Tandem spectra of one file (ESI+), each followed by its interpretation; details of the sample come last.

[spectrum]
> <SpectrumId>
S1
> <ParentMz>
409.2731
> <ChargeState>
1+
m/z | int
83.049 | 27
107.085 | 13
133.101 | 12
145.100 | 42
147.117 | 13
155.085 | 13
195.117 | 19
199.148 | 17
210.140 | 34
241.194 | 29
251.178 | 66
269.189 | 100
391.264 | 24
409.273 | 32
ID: Ion formula C27H37O3+; adduct and structure open. RT = 148 s.
Fragment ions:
  409.273 = C27H37O3+ (precursor)
  391.264 = C27H35O2+ loss of H2O
  269.189 = C19H25O+
  251.178 = C19H23+
  241.194 = C18H25+
  199.148 = C15H19+
  195.117 = C15H15+
  155.085 = C12H11+
  147.117 = C11H15+
  145.100 = C11H13+
  133.101 = C10H13+
  107.085 = C8H11+
  83.049 = C5H7O+

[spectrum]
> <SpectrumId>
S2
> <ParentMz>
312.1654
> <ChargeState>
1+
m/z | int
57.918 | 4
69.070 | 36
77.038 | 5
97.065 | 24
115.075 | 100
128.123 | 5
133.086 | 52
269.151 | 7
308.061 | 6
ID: Likely formula C12H22O8 ([M+NH4]+, ion C12H26NO8+). RT = 46 s.
Fragment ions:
  133.086 = C6H13O3+
  115.075 = C6H11O2+
  97.065 = C6H9O+
  77.038 = C6H5+
  69.070 = C5H9+

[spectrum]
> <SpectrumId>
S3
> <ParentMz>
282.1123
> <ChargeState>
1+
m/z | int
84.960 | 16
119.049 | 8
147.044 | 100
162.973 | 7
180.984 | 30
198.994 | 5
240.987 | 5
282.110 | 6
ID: Ion formula C17H16NO3+; adduct and structure open. RT = 86 s.
Fragment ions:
  282.110 = C17H16NO3+ (precursor)
  147.044 = C9H7O2+
  119.049 = C8H7O+

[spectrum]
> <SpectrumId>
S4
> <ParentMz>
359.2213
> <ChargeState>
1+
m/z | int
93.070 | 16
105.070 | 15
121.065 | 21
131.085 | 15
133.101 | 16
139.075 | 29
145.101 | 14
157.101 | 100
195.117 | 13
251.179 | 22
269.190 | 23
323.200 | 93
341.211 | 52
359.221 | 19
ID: Likely formula C22H30O4 ([M+H]+, ion C22H31O4+). RT = 147 s.
Fragment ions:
  359.221 = C22H31O4+ (precursor)
  341.211 = C22H29O3+ loss of H2O
  323.200 = C22H27O2+ loss of 2 H2O
  269.190 = C19H25O+ loss of C3H6O3
  251.179 = C19H23+
  195.117 = C15H15+
  157.101 = C12H13+
  145.101 = C11H13+
  139.075 = C8H11O2+
  133.101 = C10H13+
  131.085 = C10H11+
  121.065 = C8H9O+
  105.070 = C8H9+
  93.070 = C7H9+
Ranked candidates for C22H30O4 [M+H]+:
  CC12CCC(O)C=C1C1OC1C1C2CCC2(C)C1CCC21CCC(=O)O1: 0.12
  C=C1C(=O)OC2CC3C4CC=C5CC(O)CC(O)C5(C)C4CCC3(C)C12 (in silico): 0.08
  Canrenoic acid, CC12CCC(=O)C=C1C=CC1C2CCC2(C)C1CCC2(O)CCC(=O)O: 0.05
  something else: 0.75

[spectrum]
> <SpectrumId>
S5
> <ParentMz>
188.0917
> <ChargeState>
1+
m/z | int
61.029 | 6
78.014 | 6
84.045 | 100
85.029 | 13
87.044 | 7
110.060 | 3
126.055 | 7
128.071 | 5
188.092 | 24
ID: Ion formula C8H14NO4+; adduct and structure open. RT = 137 s.
Fragment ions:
  188.092 = C8H14NO4+ (precursor)
  128.071 = C6H10NO2+ loss of C2H4O2
  126.055 = C6H8NO2+ loss of C2H6O2
  87.044 = C4H7O2+
  85.029 = C4H5O2+
  84.045 = C4H6NO+
  61.029 = C2H5O2+
Ranked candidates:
  2-(Acetylamino)-2,6-Dideoxy-Alpha-Galactopyranose, CC(=O)NC1C(O)OC(C)C(O)C1O as [M+H-H2O]+: 0.15
  CC1=NC2C(O1)OC(C)C(O)C2O as [M+H]+ (in silico): 0.06
  something else: 0.79

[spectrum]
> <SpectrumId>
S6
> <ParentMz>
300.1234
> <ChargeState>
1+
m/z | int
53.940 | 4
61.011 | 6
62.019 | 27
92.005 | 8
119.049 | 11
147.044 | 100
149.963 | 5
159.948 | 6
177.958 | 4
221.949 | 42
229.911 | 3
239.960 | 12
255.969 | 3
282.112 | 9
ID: Ion formula C17H18NO4+; adduct and structure open. RT = 87 s.
Fragment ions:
  282.112 = C17H16NO3+ loss of H2O
  147.044 = C9H7O2+
  119.049 = C8H7O+

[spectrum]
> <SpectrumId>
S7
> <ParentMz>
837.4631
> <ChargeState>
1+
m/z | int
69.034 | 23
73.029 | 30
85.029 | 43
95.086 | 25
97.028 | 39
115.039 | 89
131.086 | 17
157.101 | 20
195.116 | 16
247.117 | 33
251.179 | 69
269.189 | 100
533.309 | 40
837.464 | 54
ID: Ion formula C44H69O15+; adduct and structure open. RT = 136 s.
Fragment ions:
  837.464 = C44H69O15+ (precursor)
  533.309 = C30H45O8+
  269.189 = C19H25O+
  251.179 = C19H23+
  247.117 = C11H19O6+
  195.116 = C15H15+
  157.101 = C12H13+
  131.086 = C10H11+
  115.039 = C5H7O3+
  97.028 = C5H5O2+
  95.086 = C7H11+
  85.029 = C4H5O2+
  73.029 = C3H5O2+
  69.034 = C4H5O+

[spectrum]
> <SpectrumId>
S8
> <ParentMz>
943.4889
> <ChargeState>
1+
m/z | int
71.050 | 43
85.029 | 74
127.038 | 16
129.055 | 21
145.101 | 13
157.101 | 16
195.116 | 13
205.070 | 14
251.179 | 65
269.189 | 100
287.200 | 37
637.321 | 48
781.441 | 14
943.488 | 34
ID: Likely formula C47H74O19 ([M+H]+, ion C47H75O19+). Likely class: Steroids and steroid derivatives. RT = 117 s.
Fragment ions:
  943.488 = C47H75O19+ (precursor)
  637.321 = C33H49O12+
  287.200 = C19H27O2+
  269.189 = C19H25O+
  251.179 = C19H23+
  205.070 = C8H13O6+
  195.116 = C15H15+
  157.101 = C12H13+
  145.101 = C11H13+
  129.055 = C6H9O3+
  127.038 = C6H7O3+
  85.029 = C4H5O2+
  71.050 = C4H7O+

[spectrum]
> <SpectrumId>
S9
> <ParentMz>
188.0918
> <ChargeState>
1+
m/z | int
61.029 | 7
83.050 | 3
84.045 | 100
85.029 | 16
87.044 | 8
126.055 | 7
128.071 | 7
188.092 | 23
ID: Ion formula C8H14NO4+; adduct and structure open. RT = 112 s.
Fragment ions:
  188.092 = C8H14NO4+ (precursor)
  128.071 = C6H10NO2+ loss of C2H4O2
  126.055 = C6H8NO2+ loss of C2H6O2
  87.044 = C4H7O2+
  85.029 = C4H5O2+
  84.045 = C4H6NO+
  61.029 = C2H5O2+
Ranked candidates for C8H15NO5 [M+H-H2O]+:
  2-(Acetylamino)-2,6-Dideoxy-Alpha-Galactopyranose, CC(=O)NC1C(O)OC(C)C(O)C1O: 0.44
  N-(3,4,5-trihydroxy-6-methyloxan-2-yl)acetamide, CC(=O)NC1OC(C)C(O)C(O)C1O: 0.05
  something else: 0.51

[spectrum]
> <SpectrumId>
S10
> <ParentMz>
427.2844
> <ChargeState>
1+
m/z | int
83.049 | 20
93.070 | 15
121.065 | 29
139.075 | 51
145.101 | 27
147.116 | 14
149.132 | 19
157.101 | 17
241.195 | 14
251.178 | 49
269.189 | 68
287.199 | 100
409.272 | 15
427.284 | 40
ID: Ion formula C27H39O4+; adduct and structure open. Likely class: Steroids and steroid derivatives. RT = 148 s.
Fragment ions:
  427.284 = C27H39O4+ (precursor)
  409.272 = C27H37O3+ loss of H2O
  287.199 = C19H27O2+
  269.189 = C19H25O+
  251.178 = C19H23+
  241.195 = C18H25+
  157.101 = C12H13+
  149.132 = C11H17+
  147.116 = C11H15+
  145.101 = C11H13+
  139.075 = C8H11O2+
  121.065 = C8H9O+
  93.070 = C7H9+
  83.049 = C5H7O+

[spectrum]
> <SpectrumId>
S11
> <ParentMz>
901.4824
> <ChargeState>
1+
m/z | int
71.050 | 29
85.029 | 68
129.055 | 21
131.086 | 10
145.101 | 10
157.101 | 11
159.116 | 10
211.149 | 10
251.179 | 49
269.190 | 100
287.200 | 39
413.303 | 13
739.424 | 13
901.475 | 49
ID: Likely formula C45H72O18 ([M+H]+, ion C45H73O18+). RT = 106 s.
Fragment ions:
  901.475 = C45H73O18+ (precursor)
  739.424 = C39H63O13+
  413.303 = C27H41O3+
  287.200 = C19H27O2+
  269.190 = C19H25O+
  251.179 = C19H23+
  211.149 = C16H19+
  159.116 = C12H15+
  157.101 = C12H13+
  145.101 = C11H13+
  131.086 = C10H11+
  129.055 = C6H9O3+
  85.029 = C4H5O2+
  71.050 = C4H7O+
Ranked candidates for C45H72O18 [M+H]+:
  CC(CCC1(O)OC2CC3C4=CC=C5CC(OC6OC(CO)C(O)C(O)C6OC6OC(C)C(O)C(O)C6O)CCC5(C)C4CCC3(C)C2C1C)COC1OC(CO)C(O)C(O)C1O: 0.06
  CC1CCC2(OC1)OC1CC3C4CC=C5CC(OC6OC(CO)C(O)C(OC7OC(CO)C(O)C(O)C7O)C6OC6OC(C)C(O)C(O)C6O)CC(O)C5(C)C4CCC3(C)C1C2C: 0.06
  something else: 0.88

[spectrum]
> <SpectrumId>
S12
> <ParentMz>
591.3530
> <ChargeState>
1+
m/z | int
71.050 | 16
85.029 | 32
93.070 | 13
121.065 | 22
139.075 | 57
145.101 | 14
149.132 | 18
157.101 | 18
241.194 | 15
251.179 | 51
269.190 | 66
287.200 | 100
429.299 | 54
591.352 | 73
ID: Ion formula C33H51O9+; adduct and structure open. Likely class: Steroids and steroid derivatives. RT = 109 s.
Fragment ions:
  591.352 = C33H51O9+ (precursor)
  429.299 = C27H41O4+
  287.200 = C19H27O2+
  269.190 = C19H25O+
  251.179 = C19H23+
  241.194 = C18H25+
  157.101 = C12H13+
  149.132 = C11H17+
  145.101 = C11H13+
  139.075 = C8H11O2+
  121.065 = C8H9O+
  93.070 = C7H9+
  85.029 = C4H5O2+
  71.050 = C4H7O+

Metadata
Mass spectrometer: LTQ Orbitrap
Preparation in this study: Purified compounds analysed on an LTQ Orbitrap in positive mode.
Sample: run type: standard; method: LTQ Orbitrap, positive mode; material: purified plant natural compounds
Project: MSMS-Chooser-[PF077-STDS-01]
